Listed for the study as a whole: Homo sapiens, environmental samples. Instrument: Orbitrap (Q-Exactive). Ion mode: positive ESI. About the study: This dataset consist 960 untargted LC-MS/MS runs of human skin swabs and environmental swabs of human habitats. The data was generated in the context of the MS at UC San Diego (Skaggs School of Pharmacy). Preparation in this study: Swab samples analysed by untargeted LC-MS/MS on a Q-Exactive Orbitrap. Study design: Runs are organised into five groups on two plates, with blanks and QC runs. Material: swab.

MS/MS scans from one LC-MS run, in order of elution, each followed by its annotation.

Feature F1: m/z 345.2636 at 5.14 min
81.0713; I=46 / 83.0861; I=75 = C6H11+ / 95.0173; I=16 / 95.0859; I=58 = C7H11+ / 97.1018; I=100 = C7H13+ / 109.1025; I=44 = C8H13+ / 111.1182; I=46 / 121.1020; I=15 = C9H13+ /
123.1177; I=27 = C9H15+ / 147.1187; I=33 / 149.1343; I=16 / 245.2290; I=31 / 263.2412; I=60 / 264.2447; I=18
Result: C19H37O5+; most likely C19H36O5 as [M+H]+. No structure assigned. Estimated probability 0.95.
Chance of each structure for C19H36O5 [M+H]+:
- 49% bempedoic acid, CC(C)(CCCCCC(O)CCCCCC(C)(C)C(=O)O)C(=O)O
- 51% other

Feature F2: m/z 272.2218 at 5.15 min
83.0870; I=4 / 85.1018; I=6 = C6H13+ / 90.0554; I=100 = C3H8NO2+ / 95.0860; I=8 = C7H11+ / 109.1016; I=6 = C8H13+ / 150.1045; I=5 / 183.1770; I=5
Result: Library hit: CCCCCCCCCCCC(=O)NC(C)C(=O)O; C15H29NO3; [M+H]+. Could also be N-Dodecanoyl-N-methylglycine.

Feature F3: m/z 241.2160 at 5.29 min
81.0704; I=33 = C6H9+ / 83.0861; I=25 = C6H11+ / 85.0662; I=14 / 95.0860; I=48 = C7H11+ / 97.1016; I=18 = C7H13+ / 107.0871; I=16 / 109.1014; I=40 = C8H13+ / 121.1015; I=14 = C9H13+ /
123.1170; I=21 = C9H15+ / 135.1169; I=17 / 149.1323; I=17 / 200.2040; I=12 / 205.1947; I=15 / 241.2160; I=100 = C15H29O2+ precursor
Result: Ion formula C15H29O2+; adduct and structure open. This ion alone may not settle the call. Estimated probability 0.98.

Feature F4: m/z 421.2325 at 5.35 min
136.0539; I=2 / 146.9816; I=32 = C2H5NaO4P+ / 203.0470; I=6 / 221.0548; I=11 = C6H15NaO5P+ / 321.1432; I=26 / 322.1504; I=2 / 341.1809; I=2 / 357.2128; I=2 /
421.2328; I=100 = C18H39NaO7P+ precursor
Result: Tri(butoxyethyl)phosphate, C18H39O7P, [M+Na]+, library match (level 2). SMILES CCCCOCCOP(=O)(OCCOCCCC)OCCOCCCC

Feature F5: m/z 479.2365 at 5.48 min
81.0705; I=11 = C6H9+ / 123.1170; I=37 = C9H15+ / 141.0157; I=61 = C4H6NaO4+ / 263.1251; I=100 / 264.1287; I=19 / 310.1257; I=95 / 311.1286; I=15 / 343.2214; I=12 = C15H32N2NaO5+ /
345.2376; I=24 / 385.2344; I=35 = C19H33N2O6+ loss of C3H3NaO2 / 386.2369; I=11 / 432.2354; I=59 / 433.2387; I=21 / 479.2355; I=82 = C22H36N2NaO8+ precursor
Result: C22H36N2NaO8+; most likely C22H36N2O8 as [M+Na]+. No structure assigned. Estimated probability 0.90.

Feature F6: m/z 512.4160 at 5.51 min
89.0602; I=100 = C4H9O2+ / 90.0645; I=5 / 133.0860; I=75 = C6H13O3+ / 134.0911; I=5 / 177.1121; I=21 = C8H17O4+ / 239.1527; I=5 / 283.1788; I=4 / 327.2009; I=43 /
328.2053; I=8 / 495.3987; I=5
Result: C26H58NO8+; most likely C26H54O8 as [M+NH4]+. No structure assigned. Estimated probability 0.95.
Chance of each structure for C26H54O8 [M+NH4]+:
- 30% Dodecylheptaglycol, CCCCCCCCCCCCOCCOCCOCCOCCOCCOCCOCCO
- 5% CCCCCCCCCCC(C)OCCOCCOCCOCCOCCOCCOCCO (in silico)
- 65% other

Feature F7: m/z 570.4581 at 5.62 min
87.0447; I=5 = C4H7O2+ / 89.0602; I=100 = C4H9O2+ / 90.0634; I=5 / 133.0860; I=73 = C6H13O3+ / 134.0894; I=6 / 177.1121; I=23 = C8H17O4+ / 283.1753; I=4 = C12H27O7+ / 371.2272; I=38 = C16H35O9+ /
372.2304; I=8
Result: C29H64NO9+; most likely C29H60O9 as [M+NH4]+. No structure assigned. Estimated probability 0.96.
Chance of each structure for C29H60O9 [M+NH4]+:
- 26% CCCCCCCCCCCC(C)OCCOCCOCCOCCOCCOCCOCCOCCO
- 14% CCCCCCCCCCCCCOCCOCCOCCOCCOCCOCCOCCOCCO
- 4% CCCCCCCCCCC(CC)OCCOCCOCCOCCOCCOCCOCCOCCO (in silico)
- 3% CCCCCCC(CCCCCC)OCCOCCOCCOCCOCCOCCOCCOCCO (in silico)
- 53% other

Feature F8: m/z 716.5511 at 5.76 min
75.9099; I=4 / 85.1026; I=24 / 87.0450; I=10 = C4H7O2+ / 89.0602; I=100 = C4H9O2+ / 94.9500; I=4 / 117.0920; I=16 = C6H13O2+ / 133.0858; I=57 = C6H13O3+ / 177.1145; I=22 = C11H15NO+• /
193.9363; I=4 / 219.1762; I=5 / 337.2515; I=5 / 404.3755; I=5 = C23H50NO4+ / 638.2134; I=5
Result: Ion formula C36H78NO12+; adduct and structure open. Class: Organooxygen compounds. Estimated probability 0.99.

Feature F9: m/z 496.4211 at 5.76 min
85.1018; I=7 = C6H13+ / 89.0602; I=100 / 133.0860; I=61 / 134.0894; I=5 / 177.1120; I=20 / 195.1228; I=4 = C8H19O5+ / 239.1489; I=5 = C10H23O6+ / 283.1748; I=43 = C12H27O7+ /
284.1776; I=8 / 479.3936; I=7
Result: C26H58NO7+; most likely C26H54O7 as [M+NH4]+. No structure assigned. Estimated probability 0.90.
Chance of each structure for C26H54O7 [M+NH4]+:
- 30% 3,6,9,12,15,18-Hexaoxadotriacontan-1-ol, CCCCCCCCCCCCCCOCCOCCOCCOCCOCCOCCO
- 7% CCCCCCCCCCCCC(C)OCCOCCOCCOCCOCCOCCO (in silico)
- 63% other

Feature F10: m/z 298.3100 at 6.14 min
81.0710; I=4 = C6H9+ / 83.0868; I=7 = C6H11+ / 85.1021; I=3 = C6H13+ / 87.0452; I=2 / 89.0610; I=2 / 95.0867; I=5 = C7H11+ / 97.1022; I=4 = C7H13+ / 109.0774; I=2 /
109.1025; I=5 = C8H13+ / 110.0721; I=2 / 121.1025; I=2 = C9H13+ / 123.1180; I=2 = C9H15+ / 175.0989; I=2 / 298.3098; I=100 = C19H40NO+ precursor
Result: Ion formula C19H40NO+; adduct and structure open. Estimated probability 0.99.
Chance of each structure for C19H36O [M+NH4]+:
- 21% nonadec-8-en-2-one, CCCCCCCCCCC=CCCCCCC(C)=O
- 79% other

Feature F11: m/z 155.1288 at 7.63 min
85.0766; I=7 = C4H9N2+ loss of C3H6N2 / 97.0765; I=18 = C5H9N2+ loss of C2H6N2 / 98.0969; I=11 = C6H12N+ loss of CH3N3 / 109.0763; I=14 = C6H9N2+ loss of CH6N2 / 110.0716; I=100 = C5H8N3+ loss of C2H7N / 111.0919; I=19 = C6H11N2+ loss of CH4N2 / 112.0874; I=18 = C5H10N3+ loss of C2H5N / 113.0714; I=4 /
113.1075; I=8 = C6H13N2+ loss of CH2N2 / 114.0665; I=5 / 114.1029; I=24 = C5H12N3+ loss of C2H3N / 138.1025; I=19 = C7H12N3+ loss of NH3 / 139.1228; I=7 / 155.1288; I=22 = C7H15N4+ precursor
Result: C7H15N4+; most likely C7H14N4 as [M+H]+. No structure assigned. Estimated probability 0.71.
